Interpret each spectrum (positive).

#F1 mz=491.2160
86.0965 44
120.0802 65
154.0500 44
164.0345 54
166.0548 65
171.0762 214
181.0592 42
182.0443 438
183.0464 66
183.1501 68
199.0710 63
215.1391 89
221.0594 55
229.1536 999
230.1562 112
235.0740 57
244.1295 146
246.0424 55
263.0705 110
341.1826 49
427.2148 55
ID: Ion C20H35N4O8S+, likely [M+H]+ of C20H34N4O8S; structure open. (p = 0.96). RT = 1.9 min.
Assigned peaks: 244.1295: C10H18N3O4+; 229.1536: C11H21N2O3+; 215.1391: C10H19N2O3+; 199.0710: C8H11N2O4+; 183.1501: C10H19N2O+; 182.0443: C8H8NO4+; 181.0592: C8H9N2O3+; 171.0762: C7H11N2O3+; 166.0548: C5H12NO3S+; 164.0345: C8H6NO3+; 154.0500: C7H8NO3+; 120.0802: C8H10N+; 86.0965: C5H12N+

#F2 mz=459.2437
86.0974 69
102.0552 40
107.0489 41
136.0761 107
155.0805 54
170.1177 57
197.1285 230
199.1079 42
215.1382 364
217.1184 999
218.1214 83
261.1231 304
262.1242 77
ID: Ion C20H35N4O8+, likely [M+H]+ of C20H34N4O8; structure open. Class: Polypeptides. (p = 0.97). RT = 1.9 min.
Structure candidates for C20H34N4O8 [M+H]+, most likely first: CCC(C)C(NC(=O)C(N)CCC(=O)O)C(=O)N1CCCC1C(=O)NC(C(=O)O)C(C)O (in silico) (9%); CC(C)CC(NC(=O)C(N)CCC(=O)O)C(=O)N1CCCC1C(=O)NC(C(=O)O)C(C)O (in silico) (6%); not listed (85%)
Assigned peaks: 217.1184: C9H17N2O4+; 215.1382: C10H19N2O3+; 199.1079: C9H15N2O3+; 197.1285: C10H17N2O2+; 170.1177: C9H16NO2+; 155.0805: C7H11N2O2+; 136.0761: C8H10NO+; 107.0489: C7H7O+; 102.0552: C4H8NO2+; 86.0974: C5H12N+

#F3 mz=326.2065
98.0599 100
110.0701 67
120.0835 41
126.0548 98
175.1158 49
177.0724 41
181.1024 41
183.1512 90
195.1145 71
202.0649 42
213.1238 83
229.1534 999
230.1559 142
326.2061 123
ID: Ion C16H28N3O4+, likely [M+H]+ of C16H27N3O4; structure open. (p = 0.94). RT = 1.9 min.
Structure candidates for C16H27N3O4 [M+H]+, most likely first: Pro-Pro-Ile, CCC(C)C(NC(=O)C1CCCN1C(=O)C1CCCN1)C(=O)O (12%); Pro-Pro-Leu, CC(C)CC(NC(=O)C1CCCN1C(=O)C1CCCN1)C(=O)O (3%); not listed (85%)
Assigned peaks: 326.2061: precursor; 229.1534: C11H21N2O3+ loss of C5H7NO; 213.1238: C10H17N2O3+; 195.1145: C10H15N2O2+; 183.1512: C10H19N2O+; 181.1024: C14H13+; 126.0548: C6H8NO2+; 110.0701: C5H8N3+; 98.0599: C5H8NO+

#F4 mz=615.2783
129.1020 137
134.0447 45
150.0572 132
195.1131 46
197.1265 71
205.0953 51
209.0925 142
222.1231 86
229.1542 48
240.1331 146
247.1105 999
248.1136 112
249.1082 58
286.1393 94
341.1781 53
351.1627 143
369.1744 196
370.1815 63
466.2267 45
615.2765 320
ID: Ion C26H43N6O9S+, likely [M+H]+ of C26H42N6O9S; structure open. (p = 0.92). RT = 2.0 min.
Structure candidates for C26H42N6O9S [M+H]+, most likely first: CSCCC(NC(=O)C1CCCN1C(=O)C(CCC(=O)O)NC(=O)C(CCCCN)NC(=O)C1CCC(=O)N1)C(=O)O (in silico) (23%); not listed (77%)
Assigned peaks: 615.2765: precursor; 229.1542: C11H21N2O3+; 222.1231: C11H16N3O2+; 209.0925: C10H13N2O3+; 195.1131: C10H15N2O2+; 129.1020: C6H13N2O+

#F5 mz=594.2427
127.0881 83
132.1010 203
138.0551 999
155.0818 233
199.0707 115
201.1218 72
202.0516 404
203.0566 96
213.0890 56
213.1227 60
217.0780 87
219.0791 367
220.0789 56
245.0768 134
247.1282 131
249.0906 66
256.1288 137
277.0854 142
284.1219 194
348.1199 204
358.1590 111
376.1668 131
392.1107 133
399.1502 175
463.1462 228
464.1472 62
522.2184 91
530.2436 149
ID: Ion C23H40N5O11S+, likely [M+H]+ of C23H39N5O11S; structure open. (p = 0.91). RT = 2.0 min.
Assigned peaks: 463.1462: C17H27N4O9S+; 256.1288: C11H18N3O4+; 220.0789: C12H14NOS+; 213.1227: C10H17N2O3+; 199.0707: C8H11N2O4+; 155.0818: C7H11N2O2+; 138.0551: C7H8NO2+; 132.1010: C6H14NO2+; 127.0881: C6H11N2O+

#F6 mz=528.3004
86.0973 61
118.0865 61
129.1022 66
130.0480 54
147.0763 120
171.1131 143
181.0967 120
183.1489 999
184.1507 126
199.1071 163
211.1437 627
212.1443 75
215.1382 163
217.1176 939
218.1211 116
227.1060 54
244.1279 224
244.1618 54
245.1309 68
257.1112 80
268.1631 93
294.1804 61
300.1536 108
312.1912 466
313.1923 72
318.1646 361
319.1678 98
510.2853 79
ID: Ion C24H42N5O8+, likely [M+H]+ of C24H41N5O8; structure open. (p = 0.96). RT = 2.0 min.
Structure candidates for C24H41N5O8 [M+H]+, most likely first: CC(C)CC(NC(=O)C1CCCN1)C(=O)NC(C(=O)N1CCCC1C(=O)NC(C(=O)O)C(C)O)C(C)O (in silico) (13%); CCC(C)C(NC(=O)C1CCCN1)C(=O)NC(C(=O)N1CCCC1C(=O)NC(C(=O)O)C(C)O)C(C)O (in silico) (5%); not listed (82%)
Assigned peaks: 227.1060: C15H15O2+; 217.1176: C9H17N2O4+; 215.1382: C10H19N2O3+; 211.1437: C11H19N2O2+; 199.1071: C9H15N2O3+; 183.1489: C10H19N2O+; 181.0967: C9H13N2O2+; 171.1131: C8H15N2O2+; 147.0763: C5H11N2O3+; 129.1022: C6H13N2O+; 118.0865: C5H12NO2+; 86.0973: C5H12N+

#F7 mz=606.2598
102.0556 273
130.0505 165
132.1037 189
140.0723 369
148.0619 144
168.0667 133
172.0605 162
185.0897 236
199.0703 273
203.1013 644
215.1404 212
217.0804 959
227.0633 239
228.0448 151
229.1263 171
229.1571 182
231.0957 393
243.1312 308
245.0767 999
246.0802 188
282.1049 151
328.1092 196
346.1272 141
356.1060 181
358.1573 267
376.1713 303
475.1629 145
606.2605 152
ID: Ion C24H40N5O13+, likely [M+H]+ of C24H39N5O13; structure open. (p = 0.91). RT = 2.0 min.
Assigned peaks: 606.2605: precursor; 475.1629: C18H27N4O11+; 346.1272: C13H20N3O8+; 245.0767: C9H13N2O6+; 227.0633: C4H11N4O7+; 215.1404: C10H19N2O3+; 199.0703: C8H11N2O4+; 168.0667: C8H10NO3+; 140.0723: C7H10NO2+; 132.1037: C6H14NO2+; 130.0505: C5H8NO3+; 102.0556: C4H8NO2+

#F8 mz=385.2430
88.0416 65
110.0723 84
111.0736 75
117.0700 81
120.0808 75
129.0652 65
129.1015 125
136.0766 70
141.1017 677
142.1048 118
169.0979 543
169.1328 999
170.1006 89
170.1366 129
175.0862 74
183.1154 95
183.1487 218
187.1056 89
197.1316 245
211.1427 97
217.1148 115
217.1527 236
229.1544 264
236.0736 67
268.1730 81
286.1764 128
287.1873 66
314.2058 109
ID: Ion C18H33N4O5+, likely [M+H]+ of C18H32N4O5; structure open. (p = 0.95). RT = 2.2 min.
Assigned peaks: 314.2058: C15H28N3O4+ loss of C3H5NO; 286.1764: C13H24N3O4+ loss of C5H9NO; 229.1544: C11H21N2O3+; 217.1527: C10H21N2O3+; 197.1316: C15H17+; 183.1487: C10H19N2O+; 183.1154: C14H15+; 175.0862: C10H11N2O+; 169.1328: C9H17N2O+; 169.0979: C8H13N2O2+; 141.1017: C7H13N2O+; 136.0766: C8H10NO+; 129.1015: C6H13N2O+; 129.0652: C5H9N2O2+; 120.0808: C8H10N+; 117.0700: C9H9+; 110.0723: C5H8N3+

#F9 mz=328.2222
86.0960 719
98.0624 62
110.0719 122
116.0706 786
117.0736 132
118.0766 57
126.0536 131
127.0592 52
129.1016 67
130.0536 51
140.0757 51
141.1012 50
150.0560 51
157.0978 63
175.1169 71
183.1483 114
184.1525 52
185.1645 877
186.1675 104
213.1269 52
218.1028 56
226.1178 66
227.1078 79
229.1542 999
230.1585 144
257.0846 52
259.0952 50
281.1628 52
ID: Ion C16H30N3O4+, likely [M+H]+ of C16H29N3O4; structure open. (p = 0.94). RT = 2.2 min.
Structure candidates for C16H29N3O4 [M+H]+, most likely first: Val-Leu-Pro, CC(C)CC(NC(=O)C(N)C(C)C)C(=O)N1CCCC1C(=O)O (6%); Diprotin B, CC(C)CC(NC(=O)C1CCCN1C(=O)C(N)C(C)C)C(=O)O (4%); Val-Ile-Pro, CCC(C)C(NC(=O)C(N)C(C)C)C(=O)N1CCCC1C(=O)O (4%); not listed (86%)
Assigned peaks: 229.1542: C11H21N2O3+ loss of C5H9NO; 226.1178: C10H16N3O3+; 213.1269: C15H17O+; 185.1645: C10H21N2O+; 183.1483: C10H19N2O+; 157.0978: C7H13N2O2+; 150.0560: C8H8NO2+; 141.1012: C7H13N2O+; 129.1016: C6H13N2O+; 126.0536: C6H8NO2+; 116.0706: C5H10NO2+; 110.0719: C5H8N3+; 86.0960: C5H12N+

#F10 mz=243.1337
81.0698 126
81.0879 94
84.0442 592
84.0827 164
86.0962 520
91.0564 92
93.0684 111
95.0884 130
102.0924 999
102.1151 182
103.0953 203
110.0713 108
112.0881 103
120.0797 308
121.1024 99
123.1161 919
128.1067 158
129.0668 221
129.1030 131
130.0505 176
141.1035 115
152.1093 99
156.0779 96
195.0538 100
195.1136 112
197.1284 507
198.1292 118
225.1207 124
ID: Tentative composition C11H19N2O4+. (p = 0.88). RT = 2.2 min.
Assigned peaks: 197.1284: C10H17N2O2+ loss of CH2O2; 195.1136: C10H15N2O2+ loss of CH4O2; 141.1035: C7H13N2O+; 130.0505: C5H8NO3+; 129.1030: C6H13N2O+; 129.0668: C5H9N2O2+; 128.1067: C7H14NO+; 123.1161: C9H15+; 121.1024: C9H13+; 120.0797: C8H10N+; 102.0924: C5H12NO+; 93.0684: C7H9+; 86.0962: C5H12N+; 84.0827: C5H10N+; 84.0442: C4H6NO+; 81.0698: C6H9+

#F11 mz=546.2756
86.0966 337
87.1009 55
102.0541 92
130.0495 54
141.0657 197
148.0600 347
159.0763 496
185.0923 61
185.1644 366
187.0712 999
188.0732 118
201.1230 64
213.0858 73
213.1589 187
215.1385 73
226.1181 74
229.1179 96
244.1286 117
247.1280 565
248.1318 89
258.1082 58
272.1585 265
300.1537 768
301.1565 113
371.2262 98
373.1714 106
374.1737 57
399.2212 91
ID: Ion C23H40N5O10+, likely [M+H]+ of C23H39N5O10; structure open. (p = 0.99). RT = 2.3 min.
Assigned peaks: 373.1714: C15H25N4O7+; 258.1082: C10H16N3O5+; 247.1280: C10H19N2O5+; 244.1286: C10H18N3O4+; 229.1179: C10H17N2O4+; 226.1181: C10H16N3O3+; 215.1385: C10H19N2O3+; 213.1589: C11H21N2O2+; 201.1230: C9H17N2O3+; 187.0712: C7H11N2O4+; 185.1644: C10H21N2O+; 185.0923: C8H13N2O3+; 159.0763: C6H11N2O3+; 141.0657: C6H9N2O2+; 130.0495: C5H8NO3+; 102.0541: C4H8NO2+; 86.0966: C5H12N+

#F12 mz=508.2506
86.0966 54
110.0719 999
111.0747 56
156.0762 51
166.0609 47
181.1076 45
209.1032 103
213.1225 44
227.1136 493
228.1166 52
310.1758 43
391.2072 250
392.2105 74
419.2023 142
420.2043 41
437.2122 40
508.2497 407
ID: Ion C22H34N7O7+, likely [M+H]+ of C22H33N7O7; structure open. (p = 0.92). RT = 2.3 min.
Structure candidates for C22H33N7O7 [M+H]+, most likely first: CCC(C)C(NC(=O)CNC(=O)C1CCC(=O)N1)C(=O)NC(Cc1cnc[nH]1)C(=O)NC(C)C(=O)O (in silico) (21%); not listed (79%)
Assigned peaks: 508.2497: precursor; 437.2122: C19H29N6O6+ loss of C3H5NO; 419.2023: C19H27N6O5+ loss of C3H7NO2; 391.2072: C18H27N6O4+; 213.1225: C10H17N2O3+; 166.0609: C7H8N3O2+; 156.0762: C6H10N3O2+; 110.0719: C5H8N3+; 86.0966: C5H12N+

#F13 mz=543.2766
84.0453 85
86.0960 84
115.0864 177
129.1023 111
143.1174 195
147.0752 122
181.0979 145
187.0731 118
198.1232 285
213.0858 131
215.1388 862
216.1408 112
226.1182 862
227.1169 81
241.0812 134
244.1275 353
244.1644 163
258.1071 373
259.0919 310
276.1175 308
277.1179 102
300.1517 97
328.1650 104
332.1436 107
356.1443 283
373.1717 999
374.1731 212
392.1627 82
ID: Ion C23H39N6O9+, likely [M+H]+ of C23H38N6O9; structure open. (p = 0.93). RT = 2.4 min.
Assigned peaks: 392.1627: C15H26N3O9+; 328.1650: C13H22N5O5+; 300.1517: C8H22N5O7+; 244.1644: C11H22N3O3+; 227.1169: C14H15N2O+; 226.1182: C10H16N3O3+; 215.1388: C10H19N2O3+; 213.0858: C9H13N2O4+; 198.1232: C9H16N3O2+; 181.0979: C9H13N2O2+; 143.1174: C7H15N2O+; 129.1023: C6H13N2O+; 115.0864: C5H11N2O+; 86.0960: C5H12N+; 84.0453: C4H6NO+

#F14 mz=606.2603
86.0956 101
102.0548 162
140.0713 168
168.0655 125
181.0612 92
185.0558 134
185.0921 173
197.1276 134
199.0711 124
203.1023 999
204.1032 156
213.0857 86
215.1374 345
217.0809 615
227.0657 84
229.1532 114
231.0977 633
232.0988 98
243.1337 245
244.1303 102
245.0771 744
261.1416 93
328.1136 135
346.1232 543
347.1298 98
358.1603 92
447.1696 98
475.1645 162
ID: Ion C24H40N5O13+, likely [M+H]+ of C24H39N5O13; structure open. Class: Carboxylic acids and derivatives. (p = 0.97). RT = 2.4 min.
Structure candidates for C24H39N5O13 [M+H]+, most likely first: CCC(C)C(NC(=O)C(CCC(=O)O)NC(=O)C(CC(=O)O)NC(=O)C(CCC(=O)O)NC(=O)C(N)C(C)O)C(=O)O (in silico) (6%); CC(C)CC(NC(=O)C(CCC(=O)O)NC(=O)C(CC(=O)O)NC(=O)C(CCC(=O)O)NC(=O)C(N)C(C)O)C(=O)O (in silico) (4%); not listed (90%)
Assigned peaks: 475.1645: C18H27N4O11+; 245.0771: C9H13N2O6+; 244.1303: C10H18N3O4+; 243.1337: C11H19N2O4+; 231.0977: C9H15N2O5+; 229.1532: C11H21N2O3+; 227.0657: C9H11N2O5+; 217.0809: C8H13N2O5+; 203.1023: C8H15N2O4+; 199.0711: C8H11N2O4+; 197.1276: C10H17N2O2+; 185.0921: C8H13N2O3+; 185.0558: C7H9N2O4+; 181.0612: C8H9N2O3+; 168.0655: C8H10NO3+; 140.0713: C7H10NO2+; 102.0548: C4H8NO2+; 86.0956: C5H12N+

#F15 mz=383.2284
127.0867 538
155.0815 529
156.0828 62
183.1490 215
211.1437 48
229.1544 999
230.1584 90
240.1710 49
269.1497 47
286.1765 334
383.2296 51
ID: Ion C18H31N4O5+, likely [M+H]+ of C18H30N4O5; structure open. (p = 0.98). RT = 2.4 min.
Structure candidates for C18H30N4O5 [M+H]+, most likely first: CCC(C)C(NC(=O)C1CCCN1C(=O)CNC(=O)C1CCCN1)C(=O)O (in silico) (9%); CC(C)CC(NC(=O)C1CCCN1C(=O)CNC(=O)C1CCCN1)C(=O)O (in silico) (5%); not listed (86%)
Assigned peaks: 383.2296: precursor; 286.1765: C13H24N3O4+ loss of C5H7NO; 269.1497: C13H21N2O4+; 240.1710: C12H22N3O2+; 229.1544: C11H21N2O3+; 211.1437: C11H19N2O2+; 183.1490: C10H19N2O+; 155.0815: C7H11N2O2+; 127.0867: C6H11N2O+

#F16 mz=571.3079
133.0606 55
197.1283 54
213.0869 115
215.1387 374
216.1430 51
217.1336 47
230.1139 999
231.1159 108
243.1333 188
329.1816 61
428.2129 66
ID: Ion C25H43N6O9+, likely [M+H]+ of C25H42N6O9; structure open. Class: Polypeptides. (p = 0.99). RT = 2.5 min.
Structure candidates for C25H42N6O9 [M+H]+, most likely first: CCC(C)C(NC(=O)C(N)CCC(=O)O)C(=O)NC(C(=O)N1CCCC1C(=O)NC(CC(N)=O)C(=O)O)C(C)C (49%); not listed (51%)
Assigned peaks: 428.2129: C18H30N5O7+; 230.1139: C9H16N3O4+; 217.1336: C13H17N2O+; 215.1387: C10H19N2O3+; 197.1283: C10H17N2O2+; 133.0606: C4H9N2O3+

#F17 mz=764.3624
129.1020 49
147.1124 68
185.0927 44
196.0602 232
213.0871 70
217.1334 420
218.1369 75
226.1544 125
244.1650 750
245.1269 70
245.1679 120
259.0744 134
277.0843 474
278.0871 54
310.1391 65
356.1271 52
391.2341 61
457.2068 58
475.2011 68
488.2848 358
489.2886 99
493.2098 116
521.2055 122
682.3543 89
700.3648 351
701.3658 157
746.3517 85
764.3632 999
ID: Ion C35H54N7O10S+, likely [M+H]+ of C35H53N7O10S; structure open. (p = 0.95). RT = 2.5 min.
Assigned peaks: 764.3632: precursor; 746.3517: C35H52N7O9S+ loss of H2O; 244.1650: C11H22N3O3+; 226.1544: C11H20N3O2+; 217.1334: C13H17N2O+; 185.0927: C8H13N2O3+; 147.1124: C6H15N2O2+; 129.1020: C6H13N2O+

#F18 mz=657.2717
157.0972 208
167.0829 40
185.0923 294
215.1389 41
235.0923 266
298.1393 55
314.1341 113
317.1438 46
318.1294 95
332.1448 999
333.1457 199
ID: Composition C27H41N6O13+; not identified further. (p = 0.96). RT = 2.6 min.
Assigned peaks: 215.1389: C10H19N2O3+; 185.0923: C8H13N2O3+; 167.0829: C8H11N2O2+; 157.0972: C7H13N2O2+

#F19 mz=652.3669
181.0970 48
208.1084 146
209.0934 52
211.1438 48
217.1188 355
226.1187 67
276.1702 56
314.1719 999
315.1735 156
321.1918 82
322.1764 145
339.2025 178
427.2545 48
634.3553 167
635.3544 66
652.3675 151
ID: Ion C30H50N7O9+, likely [M+H]+ of C30H49N7O9; structure open. Class: Polypeptides. (p = 0.97). RT = 2.7 min.
Structure candidates for C30H49N7O9 [M+H]+, most likely first: CC(C)CC(NC(=O)C1CCCN1C(=O)C(N)CCC(N)=O)C(=O)N1CCCC1C(=O)N1CCCC1C(=O)NC(C(=O)O)C(C)O (in silico) (16%); not listed (84%)
Assigned peaks: 652.3675: precursor; 634.3553: C30H48N7O8+ loss of H2O; 276.1702: C15H22N3O2+; 226.1187: C10H16N3O3+; 211.1438: C11H19N2O2+; 209.0934: C10H13N2O3+; 208.1084: C10H14N3O2+; 181.0970: C9H13N2O2+

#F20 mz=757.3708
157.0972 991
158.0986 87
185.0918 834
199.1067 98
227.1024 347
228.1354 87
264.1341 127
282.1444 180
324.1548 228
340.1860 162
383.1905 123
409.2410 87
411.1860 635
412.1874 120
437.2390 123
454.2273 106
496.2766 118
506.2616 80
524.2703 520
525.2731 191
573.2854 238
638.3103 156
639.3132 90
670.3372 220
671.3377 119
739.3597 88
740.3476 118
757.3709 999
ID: Ion C32H53N8O13+, likely [M+H]+ of C32H52N8O13; structure open. (p = 0.97). RT = 2.7 min.
Assigned peaks: 757.3709: precursor; 740.3476: C32H50N7O13+ loss of NH3; 739.3597: C32H51N8O12+ loss of H2O; 671.3377: C28H47N8O11+ loss of C4H6O2; 264.1341: C13H18N3O3+; 228.1354: C10H18N3O3+; 185.0918: C8H13N2O3+; 157.0972: C7H13N2O2+

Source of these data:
Source given for the study: environmental samples
Instrument: maXis
Preparation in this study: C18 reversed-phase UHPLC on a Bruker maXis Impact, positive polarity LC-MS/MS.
Setting: cave
Material: bacterial isolate
Project: Cave Bacteria Metabolic Profiling
Tags: Cave Bacteria
Accession: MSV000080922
